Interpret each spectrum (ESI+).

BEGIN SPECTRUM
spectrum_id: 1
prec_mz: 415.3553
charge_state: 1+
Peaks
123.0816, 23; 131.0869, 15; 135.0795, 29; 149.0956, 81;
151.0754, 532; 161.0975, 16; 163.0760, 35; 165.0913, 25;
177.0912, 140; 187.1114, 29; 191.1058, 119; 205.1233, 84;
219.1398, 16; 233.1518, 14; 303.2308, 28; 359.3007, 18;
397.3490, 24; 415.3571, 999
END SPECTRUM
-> Ion formula C28H47O2+; adduct and structure open. Retention time: 7.0 min.
Chance of each structure for C28H46O2 [M+H]+: 0.08 CC(C)=CCCC(C)CCCC(C)CCCC1(C)CCc2cc(O)c(C)c(C)c2O1; 0.07 CC(C)=CCCC(C)CCCC(C)CCCC1(C)CCc2c(C)c(O)cc(C)c2O1; 0.85 not listed
Assigned peaks: 123.0816 C8H11O+; 149.0956 C10H13O+; 151.0754 C9H11O2+; 163.0760 C10H11O2+; 165.0913 C10H13O2+; 177.0912 C11H13O2+; 187.1114 C13H15O+; 205.1233 C13H17O2+; 397.3490 C28H45O+ (loss of H2O); 415.3571 C28H47O2+ (precursor)

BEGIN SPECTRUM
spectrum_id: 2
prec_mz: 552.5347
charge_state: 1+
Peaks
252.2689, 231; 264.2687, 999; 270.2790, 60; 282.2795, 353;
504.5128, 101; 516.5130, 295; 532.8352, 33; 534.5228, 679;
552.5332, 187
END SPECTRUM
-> [M+H]+ of Cer 18:1;O2/17:0, C35H69NO3 (rule-based lipid annotation). Retention time: 7.0 min.
Assigned peaks: 252.2689 C17H34N+; 264.2687 C18H34N+; 270.2790 C17H36NO+; 282.2795 C18H36NO+; 504.5128 C34H66NO+ (loss of CH4O2); 516.5130 C35H66NO+ (loss of 2 H2O); 534.5228 C35H68NO2+ (loss of H2O); 552.5332 C35H70NO3+ (precursor)

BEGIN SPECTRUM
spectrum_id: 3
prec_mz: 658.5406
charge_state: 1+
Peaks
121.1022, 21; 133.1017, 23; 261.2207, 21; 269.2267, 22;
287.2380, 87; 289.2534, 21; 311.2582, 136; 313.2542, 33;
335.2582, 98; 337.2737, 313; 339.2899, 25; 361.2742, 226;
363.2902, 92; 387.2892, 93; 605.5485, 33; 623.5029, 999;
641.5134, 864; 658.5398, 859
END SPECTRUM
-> DG 38:6, C41H68O5, [M+NH4]+; diacylglycerol by its class-specific fragments. Retention time: 7.0 min.
Assigned peaks: 287.2380 C20H31O+; 311.2582 C19H35O3+; 335.2582 C21H35O3+; 337.2737 C21H37O3+; 361.2742 C23H37O3+; 363.2902 C23H39O3+; 387.2892 C25H39O3+; 623.5029 C41H67O4+ (loss of H2O + NH3); 641.5134 C41H69O5+ (loss of NH3); 658.5398 C41H72NO5+ (precursor)

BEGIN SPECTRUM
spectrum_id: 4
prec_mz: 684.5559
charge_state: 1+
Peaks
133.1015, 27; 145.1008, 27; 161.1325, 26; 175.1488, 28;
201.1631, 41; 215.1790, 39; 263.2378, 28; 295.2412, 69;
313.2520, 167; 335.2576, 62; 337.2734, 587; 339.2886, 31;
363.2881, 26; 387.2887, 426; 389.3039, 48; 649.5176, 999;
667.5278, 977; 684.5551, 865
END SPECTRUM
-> diacylglycerol; DG 18:2_22:5; C43H70O5; [M+NH4]+. Retention time: 7.2 min.
Assigned peaks: 201.1631 C15H21+; 295.2412 C22H31+; 313.2520 C22H33O+; 335.2576 C21H35O3+; 337.2734 C21H37O3+; 387.2887 C25H39O3+; 389.3039 C25H41O3+; 649.5176 C43H69O4+ (loss of H2O + NH3); 667.5278 C43H71O5+ (loss of NH3); 684.5551 C43H74NO5+ (precursor)

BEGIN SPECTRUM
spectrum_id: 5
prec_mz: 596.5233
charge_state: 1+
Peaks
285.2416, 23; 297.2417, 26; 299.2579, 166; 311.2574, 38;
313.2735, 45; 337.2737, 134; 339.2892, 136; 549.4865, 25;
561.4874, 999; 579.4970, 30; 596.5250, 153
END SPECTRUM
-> Likely formula C36H66O5 ([M+NH4]+, ion C36H70NO5+). Class: Glycerolipids. Retention time: 7.3 min.
Assigned peaks: 299.2579 C18H35O3+; 313.2735 C19H37O3+; 337.2737 C21H37O3+; 339.2892 C21H39O3+; 561.4874 C36H65O4+ (loss of H2O + NH3); 596.5250 C36H70NO5+ (precursor)

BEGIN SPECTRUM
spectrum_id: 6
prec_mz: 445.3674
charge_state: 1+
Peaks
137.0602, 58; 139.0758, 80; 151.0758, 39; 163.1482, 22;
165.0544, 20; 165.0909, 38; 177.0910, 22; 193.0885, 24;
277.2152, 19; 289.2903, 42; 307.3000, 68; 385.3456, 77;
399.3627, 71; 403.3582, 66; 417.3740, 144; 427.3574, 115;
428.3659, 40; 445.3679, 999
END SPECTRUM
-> Ion formula C29H49O3+; adduct and structure open. Retention time: 7.4 min.
Assigned peaks: 137.0602 C8H9O2+; 139.0758 C8H11O2+; 151.0758 C9H11O2+; 163.1482 C12H19+; 165.0544 C9H9O3+; 165.0909 C10H13O2+; 177.0910 C11H13O2+; 289.2903 C21H37+; 307.3000 C21H39O+; 385.3456 C27H45O+ (loss of C2H4O2); 399.3627 C28H47O+ (loss of CH2O2); 403.3582 C27H47O2+ (loss of C2H2O); 417.3740 C28H49O2+ (loss of CO); 427.3574 C29H47O2+ (loss of H2O); 428.3659 C29H48O2+•; 445.3679 C29H49O3+ (precursor)

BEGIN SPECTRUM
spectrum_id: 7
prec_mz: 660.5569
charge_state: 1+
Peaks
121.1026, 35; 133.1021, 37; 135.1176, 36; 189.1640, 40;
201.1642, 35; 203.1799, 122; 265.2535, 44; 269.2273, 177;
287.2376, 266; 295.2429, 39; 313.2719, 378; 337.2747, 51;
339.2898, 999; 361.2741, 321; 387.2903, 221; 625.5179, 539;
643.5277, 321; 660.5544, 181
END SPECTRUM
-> Fragments are those of a diacylglycerol. Mass fits DG 38:5, C41H70O5, as [M+NH4]+. Retention time: 7.5 min.
Assigned peaks: 189.1640 C14H21+; 203.1799 C15H23+; 265.2535 C18H33O+; 269.2273 C20H29+; 287.2376 C20H31O+; 337.2747 C21H37O3+; 339.2898 C21H39O3+; 361.2741 C23H37O3+; 387.2903 C25H39O3+; 625.5179 C41H69O4+ (loss of H2O + NH3); 643.5277 C41H71O5+ (loss of NH3); 660.5544 C41H74NO5+ (precursor)

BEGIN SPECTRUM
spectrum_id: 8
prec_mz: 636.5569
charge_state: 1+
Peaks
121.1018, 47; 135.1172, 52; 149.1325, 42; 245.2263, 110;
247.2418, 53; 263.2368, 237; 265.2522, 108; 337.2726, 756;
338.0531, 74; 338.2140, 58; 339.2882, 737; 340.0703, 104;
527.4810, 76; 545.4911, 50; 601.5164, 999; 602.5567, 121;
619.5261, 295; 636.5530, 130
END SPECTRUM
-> Lipid: DG 18:1_18:2 (C39H70O5, [M+NH4]+). Retention time: 7.6 min.
Assigned peaks: 121.1018 C9H13+; 135.1172 C10H15+; 149.1325 C11H17+; 245.2263 C18H29+; 247.2418 C18H31+; 263.2368 C18H31O+; 265.2522 C18H33O+; 527.4810 C36H63O2+; 545.4911 C36H65O3+ (loss of C3H9NO2); 636.5530 C39H74NO5+ (precursor)

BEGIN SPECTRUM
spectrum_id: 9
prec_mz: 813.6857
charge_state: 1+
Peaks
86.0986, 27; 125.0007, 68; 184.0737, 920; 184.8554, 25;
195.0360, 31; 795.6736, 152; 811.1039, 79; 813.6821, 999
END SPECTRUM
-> sphingomyelin; SM 42:2;O2; C47H93N2O6P; [M+H]+. Retention time: 7.6 min.
Assigned peaks: 125.0007 C2H6O4P+; 184.0737 C5H15NO4P+; 795.6736 C47H92N2O5P+ (loss of H2O); 813.6821 C47H94N2O6P+ (precursor)

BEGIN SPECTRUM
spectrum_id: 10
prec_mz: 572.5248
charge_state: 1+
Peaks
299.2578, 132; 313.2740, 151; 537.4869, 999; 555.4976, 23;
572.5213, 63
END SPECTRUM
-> Ion formula probably C34H70NO5+. Retention time: 7.6 min.
Assigned peaks: 299.2578 C18H35O3+; 313.2740 C19H37O3+; 537.4869 C34H65O4+ (loss of H2O + NH3); 572.5213 C34H70NO5+ (precursor)

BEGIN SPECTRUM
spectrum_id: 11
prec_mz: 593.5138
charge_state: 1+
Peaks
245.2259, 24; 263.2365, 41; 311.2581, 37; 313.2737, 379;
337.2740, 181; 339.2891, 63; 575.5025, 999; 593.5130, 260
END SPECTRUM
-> Likely formula C37H68O5 ([M+H]+, ion C37H69O5+). Class: Glycerolipids. Retention time: 7.6 min.
Assigned peaks: 263.2365 C18H31O+; 313.2737 C19H37O3+; 337.2740 C21H37O3+; 339.2891 C21H39O3+; 575.5025 C37H67O4+ (loss of H2O); 593.5130 C37H69O5+ (precursor)

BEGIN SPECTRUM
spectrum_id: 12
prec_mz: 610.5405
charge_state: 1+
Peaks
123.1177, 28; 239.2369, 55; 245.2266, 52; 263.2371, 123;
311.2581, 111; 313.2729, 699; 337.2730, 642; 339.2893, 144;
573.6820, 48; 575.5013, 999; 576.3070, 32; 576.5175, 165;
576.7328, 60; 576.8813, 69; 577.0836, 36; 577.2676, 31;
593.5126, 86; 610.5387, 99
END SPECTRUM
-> DG 16:0_18:2, C37H68O5, [M+NH4]+; diacylglycerol by its class-specific fragments. Retention time: 7.6 min.
Assigned peaks: 239.2369 C16H31O+; 245.2266 C18H29+; 263.2371 C18H31O+; 311.2581 C19H35O3+; 313.2729 C19H37O3+; 337.2730 C21H37O3+; 339.2893 C21H39O3+; 593.5126 C37H69O5+ (loss of NH3); 610.5387 C37H72NO5+ (precursor)

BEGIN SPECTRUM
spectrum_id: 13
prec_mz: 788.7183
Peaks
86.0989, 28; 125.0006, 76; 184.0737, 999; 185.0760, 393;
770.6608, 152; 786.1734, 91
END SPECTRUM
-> No confident match or formula. Retention time: 7.6 min.

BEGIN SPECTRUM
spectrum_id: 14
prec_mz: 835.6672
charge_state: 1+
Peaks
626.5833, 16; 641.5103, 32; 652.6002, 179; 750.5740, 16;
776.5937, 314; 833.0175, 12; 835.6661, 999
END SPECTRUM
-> [M+Na]+ of SM 42:2;O2, C47H93N2O6P. Retention time: 7.6 min.
Assigned peaks: 626.5833 C40H77NNaO2+; 652.6002 C42H79NNaO2+; 776.5937 C44H84NNaO6P+ (loss of C3H9N); 835.6661 C47H93N2NaO6P+ (precursor)

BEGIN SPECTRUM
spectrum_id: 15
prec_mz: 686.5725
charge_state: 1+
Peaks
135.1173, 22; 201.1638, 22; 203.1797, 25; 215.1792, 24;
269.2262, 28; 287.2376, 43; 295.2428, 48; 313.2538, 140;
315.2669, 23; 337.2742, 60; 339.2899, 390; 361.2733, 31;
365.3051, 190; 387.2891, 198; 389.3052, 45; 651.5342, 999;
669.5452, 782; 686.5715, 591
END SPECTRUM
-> Level 3: DG 40:6 | C43H72O5 | [M+NH4]+. Retention time: 7.7 min.
Assigned peaks: 287.2376 C20H31O+; 295.2428 C22H31+; 313.2538 C22H33O+; 337.2742 C21H37O3+; 339.2899 C21H39O3+; 365.3051 C23H41O3+; 387.2891 C25H39O3+; 389.3052 C25H41O3+; 651.5342 C43H71O4+ (loss of H2O + NH3); 669.5452 C43H73O5+ (loss of NH3); 686.5715 C43H76NO5+ (precursor)

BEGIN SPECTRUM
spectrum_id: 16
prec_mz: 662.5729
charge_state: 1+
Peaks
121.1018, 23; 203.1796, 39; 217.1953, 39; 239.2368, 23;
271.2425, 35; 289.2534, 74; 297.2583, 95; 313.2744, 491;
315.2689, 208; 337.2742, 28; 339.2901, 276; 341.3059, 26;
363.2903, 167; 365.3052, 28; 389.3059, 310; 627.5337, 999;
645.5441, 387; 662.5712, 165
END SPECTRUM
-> Fragments are those of a diacylglycerol. Mass fits DG 38:4, C41H72O5, as [M+NH4]+. Retention time: 7.9 min.
Assigned peaks: 289.2534 C20H33O+; 297.2583 C22H33+; 313.2744 C19H37O3+; 315.2689 C22H35O+; 339.2901 C21H39O3+; 363.2903 C23H39O3+; 389.3059 C25H41O3+; 627.5337 C41H71O4+ (loss of H2O + NH3); 645.5441 C41H73O5+ (loss of NH3); 662.5712 C41H76NO5+ (precursor)

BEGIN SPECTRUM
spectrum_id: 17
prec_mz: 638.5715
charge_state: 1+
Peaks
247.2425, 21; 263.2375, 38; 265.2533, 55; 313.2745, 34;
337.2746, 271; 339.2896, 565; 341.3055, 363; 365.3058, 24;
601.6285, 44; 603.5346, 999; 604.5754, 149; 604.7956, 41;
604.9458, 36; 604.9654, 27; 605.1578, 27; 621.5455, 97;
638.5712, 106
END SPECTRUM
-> [M+NH4]+ of DG 36:2, C39H72O5 (rule-based lipid annotation). Retention time: 8.1 min.
Assigned peaks: 265.2533 C18H33O+; 337.2746 C21H37O3+; 339.2896 C21H39O3+; 341.3055 C21H41O3+; 603.5346 C39H71O4+ (loss of H2O + NH3); 621.5455 C39H73O5+ (loss of NH3); 638.5712 C39H76NO5+ (precursor)

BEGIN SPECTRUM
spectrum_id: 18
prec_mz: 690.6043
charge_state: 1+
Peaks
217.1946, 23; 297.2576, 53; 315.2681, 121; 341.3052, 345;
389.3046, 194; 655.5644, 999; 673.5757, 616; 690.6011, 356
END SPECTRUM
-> [M+NH4]+ of DG 18:0_22:4, C43H76O5 (rule-based lipid annotation). Retention time: 8.4 min.
Assigned peaks: 297.2576 C22H33+; 315.2681 C22H35O+; 341.3052 C21H41O3+; 389.3046 C25H41O3+; 655.5644 C43H75O4+ (loss of H2O + NH3); 673.5757 C43H77O5+ (loss of NH3); 690.6011 C43H80NO5+ (precursor)

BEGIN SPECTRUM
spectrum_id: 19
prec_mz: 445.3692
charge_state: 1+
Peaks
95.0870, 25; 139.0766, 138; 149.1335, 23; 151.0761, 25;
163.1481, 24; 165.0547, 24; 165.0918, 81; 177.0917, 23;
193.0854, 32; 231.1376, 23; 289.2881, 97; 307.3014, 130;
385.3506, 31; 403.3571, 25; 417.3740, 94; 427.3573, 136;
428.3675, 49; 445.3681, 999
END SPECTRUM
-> Ion formula C29H49O3+; adduct and structure open. Retention time: 8.9 min.
Assigned peaks: 139.0766 C8H11O2+; 149.1335 C11H17+; 151.0761 C9H11O2+; 163.1481 C12H19+; 165.0547 C9H9O3+; 165.0918 C10H13O2+; 177.0917 C11H13O2+; 193.0854 C11H13O3+; 231.1376 C15H19O2+; 289.2881 C21H37+; 307.3014 C21H39O+; 403.3571 C27H47O2+ (loss of C2H2O); 417.3740 C28H49O2+ (loss of CO); 427.3573 C29H47O2+ (loss of H2O); 428.3675 C29H48O2+•; 445.3681 C29H49O3+ (precursor)

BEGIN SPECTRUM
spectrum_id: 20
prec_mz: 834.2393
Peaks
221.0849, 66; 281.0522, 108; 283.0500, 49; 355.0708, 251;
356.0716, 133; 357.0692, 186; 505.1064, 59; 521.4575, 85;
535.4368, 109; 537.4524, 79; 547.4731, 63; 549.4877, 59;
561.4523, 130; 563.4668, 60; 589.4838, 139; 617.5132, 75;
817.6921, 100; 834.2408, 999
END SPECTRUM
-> No confident match or formula. Retention time: 8.9 min.

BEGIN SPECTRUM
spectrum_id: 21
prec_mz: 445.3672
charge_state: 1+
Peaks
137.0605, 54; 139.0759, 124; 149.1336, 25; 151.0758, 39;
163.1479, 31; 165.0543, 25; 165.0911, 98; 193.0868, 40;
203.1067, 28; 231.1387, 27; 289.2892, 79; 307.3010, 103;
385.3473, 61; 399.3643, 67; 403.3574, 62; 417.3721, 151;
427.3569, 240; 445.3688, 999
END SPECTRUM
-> Ion formula C29H49O3+; adduct and structure open. Retention time: 9.5 min.
Assigned peaks: 137.0605 C8H9O2+; 139.0759 C8H11O2+; 149.1336 C11H17+; 151.0758 C9H11O2+; 163.1479 C12H19+; 165.0543 C9H9O3+; 165.0911 C10H13O2+; 193.0868 C11H13O3+; 203.1067 C13H15O2+; 231.1387 C15H19O2+; 289.2892 C21H37+; 307.3010 C21H39O+; 385.3473 C27H45O+ (loss of C2H4O2); 399.3643 C28H47O+ (loss of CH2O2); 403.3574 C27H47O2+ (loss of C2H2O); 417.3721 C28H49O2+ (loss of CO); 427.3569 C29H47O2+ (loss of H2O); 445.3688 C29H49O3+ (precursor)

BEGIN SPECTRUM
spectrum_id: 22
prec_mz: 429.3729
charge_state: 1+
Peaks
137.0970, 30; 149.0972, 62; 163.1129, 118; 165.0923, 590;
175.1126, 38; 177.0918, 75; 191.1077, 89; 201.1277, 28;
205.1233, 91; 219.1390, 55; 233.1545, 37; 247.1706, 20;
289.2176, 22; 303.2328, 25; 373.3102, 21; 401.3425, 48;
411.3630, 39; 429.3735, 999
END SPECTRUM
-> Ion formula C29H49O2+; adduct and structure open. Class: Prenol lipids. Retention time: 9.8 min.
Assigned peaks: 137.0970 C9H13O+; 149.0972 C10H13O+; 163.1129 C11H15O+; 165.0923 C10H13O2+; 175.1126 C12H15O+; 177.0918 C11H13O2+; 191.1077 C12H15O2+; 201.1277 C14H17O+; 205.1233 C13H17O2+; 219.1390 C14H19O2+; 233.1545 C15H21O2+; 303.2328 C20H31O2+; 401.3425 C27H45O2+ (loss of C2H4); 411.3630 C29H47O+ (loss of H2O); 429.3735 C29H49O2+ (precursor)

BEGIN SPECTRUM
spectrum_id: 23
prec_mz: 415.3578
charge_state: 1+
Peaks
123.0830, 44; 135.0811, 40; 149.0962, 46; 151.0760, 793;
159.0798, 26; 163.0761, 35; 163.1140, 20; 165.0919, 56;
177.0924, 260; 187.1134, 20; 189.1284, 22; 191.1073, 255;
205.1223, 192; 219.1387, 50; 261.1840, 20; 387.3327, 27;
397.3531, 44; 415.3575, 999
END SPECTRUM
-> Ion formula C28H47O2+; adduct and structure open. Retention time: 9.9 min.
Chance of each structure for C28H46O2 [M+H]+: 0.08 CC(C)=CCCC(C)CCCC(C)CCCC1(C)CCc2cc(O)c(C)c(C)c2O1; 0.07 CC(C)=CCCC(C)CCCC(C)CCCC1(C)CCc2c(C)c(O)cc(C)c2O1; 0.85 not listed
Assigned peaks: 135.0811 C9H11O+; 149.0962 C10H13O+; 151.0760 C9H11O2+; 163.0761 C10H11O2+; 165.0919 C10H13O2+; 177.0924 C11H13O2+; 191.1073 C12H15O2+; 205.1223 C13H17O2+; 219.1387 C14H19O2+; 415.3575 C28H47O2+ (precursor)

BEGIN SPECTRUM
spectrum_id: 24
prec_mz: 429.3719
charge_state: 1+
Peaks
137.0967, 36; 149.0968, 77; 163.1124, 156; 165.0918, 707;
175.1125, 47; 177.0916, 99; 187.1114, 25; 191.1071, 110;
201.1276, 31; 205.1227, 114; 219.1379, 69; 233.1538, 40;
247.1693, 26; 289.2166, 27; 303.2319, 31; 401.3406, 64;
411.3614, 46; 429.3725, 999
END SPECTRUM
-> Ion formula C29H49O2+; adduct and structure open. Retention time: 10.1 min.
Assigned peaks: 137.0967 C9H13O+; 149.0968 C10H13O+; 163.1124 C11H15O+; 165.0918 C10H13O2+; 175.1125 C12H15O+; 177.0916 C11H13O2+; 191.1071 C12H15O2+; 201.1276 C14H17O+; 205.1227 C13H17O2+; 219.1379 C14H19O2+; 233.1538 C15H21O2+; 303.2319 C20H31O2+; 401.3406 C27H45O2+ (loss of C2H4); 411.3614 C29H47O+ (loss of H2O); 429.3725 C29H49O2+ (precursor)

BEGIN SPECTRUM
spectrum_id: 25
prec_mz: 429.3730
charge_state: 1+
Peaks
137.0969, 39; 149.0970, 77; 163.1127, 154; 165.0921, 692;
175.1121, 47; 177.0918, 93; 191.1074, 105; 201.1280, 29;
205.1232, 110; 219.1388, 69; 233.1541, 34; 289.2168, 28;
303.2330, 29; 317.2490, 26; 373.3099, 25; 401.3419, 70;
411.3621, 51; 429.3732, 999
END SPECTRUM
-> Ion formula C29H49O2+; adduct and structure open. Class: Prenol lipids. Retention time: 10.7 min.
Assigned peaks: 137.0969 C9H13O+; 149.0970 C10H13O+; 163.1127 C11H15O+; 165.0921 C10H13O2+; 175.1121 C12H15O+; 177.0918 C11H13O2+; 191.1074 C12H15O2+; 201.1280 C14H17O+; 205.1232 C13H17O2+; 219.1388 C14H19O2+; 233.1541 C15H21O2+; 289.2168 C19H29O2+; 303.2330 C20H31O2+; 401.3419 C27H45O2+ (loss of C2H4); 411.3621 C29H47O+ (loss of H2O); 429.3732 C29H49O2+ (precursor)

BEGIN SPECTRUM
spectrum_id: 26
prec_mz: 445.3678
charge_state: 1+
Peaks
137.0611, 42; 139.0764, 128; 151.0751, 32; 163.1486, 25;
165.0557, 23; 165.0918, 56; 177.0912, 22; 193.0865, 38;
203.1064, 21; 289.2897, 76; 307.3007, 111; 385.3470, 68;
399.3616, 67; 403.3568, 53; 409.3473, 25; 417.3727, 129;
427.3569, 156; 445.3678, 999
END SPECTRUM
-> Ion formula C29H49O3+; adduct and structure open. Retention time: 10.7 min.
Assigned peaks: 139.0764 C8H11O2+; 151.0751 C9H11O2+; 163.1486 C12H19+; 165.0557 C9H9O3+; 165.0918 C10H13O2+; 177.0912 C11H13O2+; 193.0865 C11H13O3+; 203.1064 C13H15O2+; 289.2897 C21H37+; 307.3007 C21H39O+; 385.3470 C27H45O+ (loss of C2H4O2); 399.3616 C28H47O+ (loss of CH2O2); 403.3568 C27H47O2+ (loss of C2H2O); 409.3473 C29H45O+ (loss of 2 H2O); 417.3727 C28H49O2+ (loss of CO); 427.3569 C29H47O2+ (loss of H2O); 445.3678 C29H49O3+ (precursor)

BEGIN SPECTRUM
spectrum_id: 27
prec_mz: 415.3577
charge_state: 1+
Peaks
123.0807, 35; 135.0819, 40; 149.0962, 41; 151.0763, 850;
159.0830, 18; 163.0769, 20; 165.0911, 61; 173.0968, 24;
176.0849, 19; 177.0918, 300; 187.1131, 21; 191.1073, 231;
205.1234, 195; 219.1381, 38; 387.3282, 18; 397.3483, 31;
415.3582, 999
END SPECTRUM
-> Ion formula C28H47O2+; adduct and structure open. Retention time: 10.8 min.
Assigned peaks: 123.0807 C8H11O+; 149.0962 C10H13O+; 151.0763 C9H11O2+; 165.0911 C10H13O2+; 177.0918 C11H13O2+; 191.1073 C12H15O2+; 205.1234 C13H17O2+; 219.1381 C14H19O2+; 415.3582 C28H47O2+ (precursor)

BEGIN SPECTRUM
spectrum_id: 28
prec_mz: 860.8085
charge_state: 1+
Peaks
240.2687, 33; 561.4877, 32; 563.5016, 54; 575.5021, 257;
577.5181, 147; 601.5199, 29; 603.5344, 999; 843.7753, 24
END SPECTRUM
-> Likely formula C55H102O5 ([M+NH4]+, ion C55H106NO5+). Retention time: 10.9 min.
Assigned peaks: 563.5016 C36H67O4+; 575.5021 C37H67O4+; 577.5181 C37H69O4+; 603.5344 C39H71O4+

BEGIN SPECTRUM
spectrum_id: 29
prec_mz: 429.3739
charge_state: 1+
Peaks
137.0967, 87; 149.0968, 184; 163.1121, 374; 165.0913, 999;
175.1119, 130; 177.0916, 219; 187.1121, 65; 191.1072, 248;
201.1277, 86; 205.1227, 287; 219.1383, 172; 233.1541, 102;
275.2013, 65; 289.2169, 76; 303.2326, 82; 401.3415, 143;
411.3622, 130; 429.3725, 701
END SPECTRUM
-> Ion formula C29H49O2+; adduct and structure open. Class: Prenol lipids. Retention time: 10.9 min.
Assigned peaks: 137.0967 C9H13O+; 149.0968 C10H13O+; 163.1121 C11H15O+; 165.0913 C10H13O2+; 175.1119 C12H15O+; 177.0916 C11H13O2+; 187.1121 C13H15O+; 191.1072 C12H15O2+; 201.1277 C14H17O+; 205.1227 C13H17O2+; 219.1383 C14H19O2+; 233.1541 C15H21O2+; 275.2013 C18H27O2+; 289.2169 C19H29O2+; 303.2326 C20H31O2+; 401.3415 C27H45O2+ (loss of C2H4); 411.3622 C29H47O+ (loss of H2O); 429.3725 C29H49O2+ (precursor)

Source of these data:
Organism or sample type: Homo sapiens
Method: QTOF positive mode
Material: white subcutaneous adipose tissue
Project: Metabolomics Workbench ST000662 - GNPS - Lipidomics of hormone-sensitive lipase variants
